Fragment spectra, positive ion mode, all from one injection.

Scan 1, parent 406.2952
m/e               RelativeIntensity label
406.2944          1000              precursor
388.2851          610               C24H38NO3+
370.2711          230               C24H36NO2+
389.2881          176
404.2792          150
386.2688          99
368.2572          74
342.2784          61                C23H36NO+
390.2932          38
Which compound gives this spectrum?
Best ion formula, uncertain: C24H40NO4+. Confidence 0.72. tR 368 s.

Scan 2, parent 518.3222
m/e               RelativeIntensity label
459.2474          1000              C21H41NaO7P+
104.1073          272               C5H14NO+
146.9813          260               C2H5NaO4P+
460.2517          223
313.2722          206               C19H37O3+
314.2760          111
518.3228          93                precursor
461.2548          78
415.2210          40                C19H37NaO6P+
184.0734          40
162.9449          38
Best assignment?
[M+Na]+ of LPC 16:0, C24H50NO7P. Confidence 0.96. tR 485 s.

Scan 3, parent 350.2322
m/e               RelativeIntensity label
350.2307          1000              precursor
332.2212          836               C20H30NO3+
314.2097          366               C20H28NO2+
286.2158          184               C19H28NO+
304.2275          172               C19H30NO2+
333.2255          148
305.2280          72
234.1543          60
335.2298          55
315.2143          50
106.0644          50                C7H8N+
221.1375          47
287.2171          47
What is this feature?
Ion C20H32NO4+, likely [M+H]+ of C20H31NO4; structure open. Confidence 0.91. tR 306 s.
Ranked candidates for C20H31NO4 [M+H]+: CC12CC3(CCC4C(C)(C(=O)O)CCCC4(C)C3CC1O)CC(=O)N2, p=10%; other, p=90%

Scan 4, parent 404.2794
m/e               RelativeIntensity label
404.2782          1000              precursor
386.2700          428               C24H36NO3+
221.1420          115
387.2684          83
368.2583          63                C24H34NO2+
234.1461          45                C14H20NO2+
216.1434          36
369.2652          36
Annotation?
Ion C24H38NO4+, likely [M+H]+ of C24H37NO4; structure open. Confidence 0.86. tR 353 s.

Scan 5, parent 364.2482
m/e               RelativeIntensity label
364.2484          1000              precursor
346.2372          794               C21H32NO3+
328.2274          245               C21H30NO2+
347.2405          167
318.2426          85                C20H32NO2+
300.2318          70                C20H30NO+
329.2308          48
348.2422          31
221.1402          27
319.2469          25
106.0645          17
Identity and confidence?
Ion C21H34NO4+, likely [M+H]+ of C21H33NO4; structure open. Confidence 0.95. tR 322 s.
Ranked candidates for C21H33NO4 [M+H]+: Cardiopetalidine, CCN1CC2(C)CCC(O)C34C5CC6CCC(O)(C5C6O)C(O)(CC23)C14, p=6%; O=C(O)C1CCCC2CC3C(C=CC(O)C4CCCCC4)C(O)CC3N21, p=5%; O=C(O)C1(C2CCCCC2)CCCC2CC3C(C=CCO)C(O)CC3N21, p=4%; other, p=85%

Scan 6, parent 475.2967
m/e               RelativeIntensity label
251.0462          1000
307.1086          933               C16H20O4P+
363.1711          753               C20H28O4P+
308.1110          222
252.0492          198
364.1733          197
419.2325          50                C24H36O4P+
420.2361          47
309.1116          41
Annotation?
Ion C28H44O4P+, likely [M+H]+ of C28H43O4P; structure open. Class: Organic phosphoric acids and derivatives. Confidence 0.90. tR 622 s.
Ranked candidates for C28H43O4P [M+H]+: bis(2,4-ditert-butylphenyl) hydrogen phosphate, CC(C)(C)c1ccc(OP(=O)(O)Oc2ccc(C(C)(C)C)cc2C(C)(C)C)c(C(C)(C)C)c1, p=30%; bis(2,6-ditert-butylphenyl) hydrogen phosphate, CC(C)(C)c1cccc(C(C)(C)C)c1OP(=O)(O)Oc1c(C(C)(C)C)cccc1C(C)(C)C, p=7%; CC(C)(C)CC(C)(C)c1ccc(OP(=O)(O)Oc2ccc(C(C)(C)CC(C)(C)C)cc2)cc1, p=4%; bis(3,5-ditert-butylphenyl) hydrogen phosphate, CC(C)(C)c1cc(OP(=O)(O)Oc2cc(C(C)(C)C)cc(C(C)(C)C)c2)cc(C(C)(C)C)c1, p=3%; other, p=56%

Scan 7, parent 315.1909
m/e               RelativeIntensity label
315.1914          1000              precursor
219.1480          535               C13H19N2O+
237.1590          483               C13H21N2O2+
261.1594          458               C15H21N2O2+
279.1699          386               C15H23N2O3+
297.1804          368               C15H25N2O4+
177.1378          363               C11H17N2+
249.1599          271               C14H21N2O2+
233.1647          181               C14H21N2O+
191.1532          142               C12H19N2+
267.1690          123               C14H23N2O3+
220.1538          120
235.1426          94                C13H19N2O2+
223.1430          92                C12H19N2O2+
102.0905          89                C5H12NO+
251.1735          86                C14H23N2O2+
243.1455          85
205.1690          83                C13H21N2+
234.1649          67
298.1841          67
121.0781          57
250.1613          57
108.0680          51
178.1388          49
221.1613          49
135.0896          49
238.1629          46
What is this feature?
Ion C15H27N2O5+, likely [M+H]+ of C15H26N2O5; structure open. Class: Diazines. Confidence 0.91. tR 231 s.

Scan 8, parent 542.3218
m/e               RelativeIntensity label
483.2481          1000              C23H41NaO7P+
104.1072          281               C5H14NO+
484.2513          268
146.9811          227               C2H5NaO4P+
542.3206          163               precursor
337.2722          112
485.2514          75
473.2037          39
338.2758          36
439.2223          33
502.3206          33
184.0692          28
What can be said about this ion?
Ion C26H50NNaO7P+, likely [M+Na]+ of C26H50NO7P; structure open. Class: Glycerophospholipids. Confidence 0.99. tR 470 s.

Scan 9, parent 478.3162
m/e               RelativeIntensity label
478.3159          1000              precursor
460.3042          181               C27H42NO5+
461.3078          65
442.2987          23                C27H40NO4+
462.3192          14
432.3139          14                C26H42NO4+
305.1876          11
443.2937          10
Which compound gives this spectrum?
Ion C27H44NO6+, likely [M+H]+ of C27H43NO6; structure open. Class: Steroids and steroid derivatives. Confidence 0.94. tR 342 s.
Ranked candidates for C27H43NO6 [M+H]+: Pingbeimine C, CC1CCC2N(C1)CC1C(C(O)CC3(O)C1CC1C3C(O)C(=O)C3CC(O)CCC31C)C2(C)O, p=23%; CC1CCC2N(C1)CC1CC3CC4C(C(O)C(=O)C5CC(O)CCC54C)C3(O)C(O)C1C2(C)O, p=4%; other, p=73%

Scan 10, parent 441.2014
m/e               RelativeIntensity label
177.0539          1000              C10H9O3+
145.0279          386               C9H5O2+
265.1534          133               C14H21N2O3+
178.0568          122
149.0597          61                C9H9O2+
117.0346          57                C8H5O+
146.0330          46
Annotation?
Tentative: Diferuloyl putrescine (C24H28N2O6, [M+H]+), COc1cc(C=CC(=O)NCCCCNC(=O)C=Cc2ccc(O)c(OC)c2)ccc1O, or a close isomer. (Benzenoids / Phenols). tR 321 s.

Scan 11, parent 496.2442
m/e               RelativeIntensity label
408.1440          1000              C23H22NO6+
496.2429          899               precursor
325.1062          353               C19H17O5+
351.0872          260               C20H15O6+
409.1463          222
175.0383          220               C10H7O3+
149.0596          157               C9H9O2+
479.2206          118               C27H31N2O6+
268.0731          107
478.2313          106               C27H32N3O5+
350.1015          105               C20H16NO5+
323.0892          93                C19H15O5+
425.1681          88                C23H25N2O6+
407.1601          86                C23H23N2O5+
311.0880          77                C18H15O5+
352.0859          75
283.0956          62                C17H15O4+
326.1073          58
410.1523          53
232.0941          53
480.2189          52
174.0541          48                C10H8NO2+
233.1041          48
147.0431          47                C9H7O2+
382.1628          47                C22H24NO5+
176.0439          45
191.0345          45                C10H7O4+
353.0949          45
What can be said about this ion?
Ion C27H34N3O6+, likely [M+H]+ of C27H33N3O6; structure open. Confidence 0.95. tR 268 s.
Ranked candidates for C27H33N3O6 [M+H]+: COc1ccc2cc1Oc1cc(cc(OC)c1O)C=CC(=O)NCCCCNCCCNC(=O)C=C2, p=7%; COc1cc2ccc1Oc1cc(cc(OC)c1O)C=CC(=O)NCCCCNCCCNC(=O)C=C2 (in silico), p=5%; COc1c2ccc(c1OC)Oc1cc(ccc1O)C=CC(=O)NCCCNCCCCNC(=O)C=C2, p=4%; other, p=84%

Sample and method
Source given for the study: Homo sapiens
MS platform: maXis
Project: Mattress Dust
